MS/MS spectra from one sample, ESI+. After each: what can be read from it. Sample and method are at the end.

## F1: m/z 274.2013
strong (>30%): 256.1908 [C14H26NO3+] 274.2013 [C14H28NO4+ precursor]
medium (5-30%): 238.1802 [C14H24NO2+]
weak (<5%): 60.0452 70.0658 [C4H8N+] 81.0706 [C6H9+] 84.0813 [C5H10N+] 86.0969 [C5H12N+] 92.0501 93.0530 96.0813 108.0448 [C6H6NO+] 109.0480 156.0114 157.0152 158.0071 159.0107 212.1649 [C12H22NO2+] 220.1699 [C14H22NO+] 256.1637
Call: Ion C14H28NO4+, likely [M+H]+ of C14H27NO4; structure open. Observed at 143 s.

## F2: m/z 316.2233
strong (>30%): 86.0970 [C5H12N+] 157.1336 [C8H17N2O+]
medium (5-30%): 70.0659 [C4H8N+] 84.0814 [C5H10N+] 132.1020 [C6H14NO2+] 163.0756 [C10H11O2+] 185.1286 [C9H17N2O2+] 280.0432 298.0528 299.1021
weak (<5%): 72.0815 [C4H10N+]
Call: Ion C15H30N3O4+, likely [M+H]+ of C15H29N3O4; structure open. Observed at 148 s.
Structure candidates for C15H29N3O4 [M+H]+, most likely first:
Ala-Ile-Ile, CCC(C)C(NC(=O)C(NC(=O)C(C)N)C(C)CC)C(=O)O (0.08)
Ala-Ile-Leu, CCC(C)C(NC(=O)C(C)N)C(=O)NC(CC(C)C)C(=O)O (0.06)
Ala-Leu-Ile, CCC(C)C(NC(=O)C(CC(C)C)NC(=O)C(C)N)C(=O)O (0.05)
Ala-Leu-Leu, CC(C)CC(NC(=O)C(CC(C)C)NC(=O)C(C)N)C(=O)O (0.03)
none of these (0.78)

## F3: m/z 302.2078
strong (>30%): 86.0970 [C5H12N+] 143.1180 [C7H15N2O+]
medium (5-30%): 70.0658 [C4H8N+] 75.0560 [C2H7N2O+] 84.0814 [C5H10N+] 120.0810 [C8H10N+] 121.0845 132.1021 [C6H14NO2+] 171.1128 [C8H15N2O2+] 189.1236 [C8H17N2O3+]
weak (<5%): 69.0704 284.0390 284.1396
Call: Ion C14H28N3O4+, likely [M+H]+ of C14H27N3O4; structure open. Observed at 150 s.
Structure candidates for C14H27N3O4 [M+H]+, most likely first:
Gly-Ile-Ile, CCC(C)C(NC(=O)C(NC(=O)CN)C(C)CC)C(=O)O (0.17)
Gly-Leu-Ile, CCC(C)C(NC(=O)C(CC(C)C)NC(=O)CN)C(=O)O (0.05)
Gly-Ile-Leu, CCC(C)C(NC(=O)CN)C(=O)NC(CC(C)C)C(=O)O (0.04)
none of these (0.74)

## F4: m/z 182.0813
strong (>30%): 122.0604 [C7H8NO+] 136.0759 [C8H10NO+] 182.0813 [C9H12NO3+ precursor]
medium (5-30%): 123.0445 [C7H7O2+] 123.0682 [C7H9NO+•] 140.0710 [C7H10NO2+] 164.0341 164.0705 [C9H10NO2+] 165.0550 [C9H9O3+]
weak (<5%): 55.0187 56.0501 [C3H6N+] 84.0811 91.0552 [C7H7+] 94.0821 95.0497 [C6H7O+] 96.0812 [C6H10N+] 104.0503 [C7H6N+] 108.0810 [C7H10N+] 112.0761 [C6H10NO+] 117.0573 119.0494 [C8H7O+] 120.9491 123.0528 136.0391 [C7H6NO2+] 137.0835 138.0552 [C7H8NO2+] 138.0912 [C8H12NO+] 147.0438 [C9H7O2+] 152.0065 164.0575 164.1074
Call: The ion is C9H12NO3+. Observed at 130 s.

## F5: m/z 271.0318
strong (>30%): 108.0447 [C6H6NO+] 156.0113 [C6H6NO2S+]
medium (5-30%): 92.0499 [C6H6N+] 271.0316 [C9H11N4O2S2+ precursor]
weak (<5%): 68.0502 116.0279 [C3H6N3S+]
Call: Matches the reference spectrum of sulfamethizole. Formula C9H10N4O2S2, ion [M+H]+, structure Cc1nnc(NS(=O)(=O)c2ccc(N)cc2)s1. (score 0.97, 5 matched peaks). Observed at 141 s.

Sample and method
Source: Homo sapiens
MS platform: Q Exactive
Run details: extract: methanol-water (1:1); treatment: anti-inflammatory diet; time: visit T3; material: feces; method: C18 reverse phase, ESI positive, Q Exactive; clinical group: rheumatoid arthritis
Data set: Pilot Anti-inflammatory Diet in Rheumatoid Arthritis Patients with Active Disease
Keywords: rheumatoid arthritis, diet
